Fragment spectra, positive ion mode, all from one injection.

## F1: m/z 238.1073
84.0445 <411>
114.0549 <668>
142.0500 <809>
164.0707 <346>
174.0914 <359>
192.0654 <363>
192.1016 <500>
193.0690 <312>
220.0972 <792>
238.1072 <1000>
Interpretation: The ion is C12H16NO4+. Retention 6.6 min.
Assigned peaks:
84.0445 = C4H6NO+ (C8H10O3 lost)
114.0549 = C5H8NO2+ (C7H8O2 lost)
142.0500 = C6H8NO3+ (C6H8O lost)
164.0707 = C9H10NO2+ (C3H6O2 lost)
174.0914 = C11H12NO+ (CH2O2 + H2O lost)
192.0654 = C10H10NO3+ (C2H6O lost)
192.1016 = C11H14NO2+ (CH2O2 lost)
220.0972 = C12H14NO3+ (H2O lost)
238.1072 = precursor

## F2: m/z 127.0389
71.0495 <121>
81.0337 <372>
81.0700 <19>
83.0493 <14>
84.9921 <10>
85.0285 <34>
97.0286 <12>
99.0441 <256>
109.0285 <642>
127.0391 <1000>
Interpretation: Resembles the [M+H]+ spectrum of a known compound (Cc1cc(O)c(C)o1, m/z 113.0597); the precursor differs by +O -H2. 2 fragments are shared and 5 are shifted. Likely C6H6O3, observed as [M+H]+. Likely change: CH2 oxidized to a carbonyl. The scaffold is a hypothesis. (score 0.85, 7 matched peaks). Retention 6.6 min.
Assigned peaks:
71.0495 = C4H7O+ (C2O2 lost)
81.0337 = C5H5O+ (CH2O2 lost)
84.9921 = C3HO3+ (C3H6 lost)
85.0285 = C4H5O2+ (C2H2O lost)
99.0441 = C5H7O2+ (CO lost)
109.0285 = C6H5O2+ (H2O lost)
127.0391 = precursor

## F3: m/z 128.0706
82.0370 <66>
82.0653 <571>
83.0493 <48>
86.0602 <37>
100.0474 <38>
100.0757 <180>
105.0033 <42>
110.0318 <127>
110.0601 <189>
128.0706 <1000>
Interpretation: The ion is C6H10NO2+. Retention 6.6 min.
Assigned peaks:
82.0653 = C5H8N+ (CH2O2 lost)
83.0493 = C5H7O+ (CH3NO lost)
86.0602 = C4H8NO+ (C2H2O lost)
100.0757 = C5H10NO+ (CO lost)
110.0601 = C6H8NO+ (H2O lost)
128.0706 = precursor

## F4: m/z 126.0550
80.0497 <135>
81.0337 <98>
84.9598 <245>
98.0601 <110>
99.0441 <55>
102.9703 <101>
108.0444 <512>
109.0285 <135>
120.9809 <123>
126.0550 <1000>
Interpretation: Likely formula C6H7NO2 ([M+H]+, ion C6H8NO2+). Likely class: Phenols. Retention 6.6 min.
Assigned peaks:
80.0497 = C5H6N+ (CH2O2 lost)
81.0337 = C5H5O+ (CH3NO lost)
98.0601 = C5H8NO+ (CO lost)
99.0441 = C5H7O2+ (HCN lost)
108.0444 = C6H6NO+ (H2O lost)
109.0285 = C6H5O2+ (NH3 lost)
126.0550 = precursor
Candidates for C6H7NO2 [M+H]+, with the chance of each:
4-aminobenzene-1,3-diol, Nc1ccc(O)cc1O, p=0.07
4-Aminocatechol, Nc1ccc(O)c(O)c1, p=0.07
3-aminobenzene-1,2-diol, Nc1cccc(O)c1O, p=0.07
2-aminobenzene-1,3-diol, Nc1c(O)cccc1O, p=0.05
aminohydroquinone, Nc1cc(O)ccc1O, p=0.04
none of these, p=0.70

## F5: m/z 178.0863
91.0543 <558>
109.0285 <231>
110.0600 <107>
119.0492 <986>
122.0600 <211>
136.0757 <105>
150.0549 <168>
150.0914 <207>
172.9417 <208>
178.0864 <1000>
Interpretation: The ion is C10H12NO2+. Retention 6.6 min.
Assigned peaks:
91.0543 = C7H7+ (C3H5NO2 lost)
109.0285 = C6H5O2+ (C4H7N lost)
110.0600 = C6H8NO+ (C4H4O lost)
119.0492 = C8H7O+ (C2H5NO lost)
122.0600 = C7H8NO+ (C3H4O lost)
136.0757 = C8H10NO+ (C2H2O lost)
150.0549 = C8H8NO2+ (C2H4 lost)
150.0914 = C9H12NO+ (CO lost)
178.0864 = precursor

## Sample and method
Acquired on: Q Exactive
Preparation in this study: Extraction with methanol-water (1:1), amitriptyline internal standard, Scherzo column, Q Exactive, positive electrospray ionization.
Method: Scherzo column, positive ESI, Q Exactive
Run type: pooled QC
Title: Tomato Endophyte Positive Mode
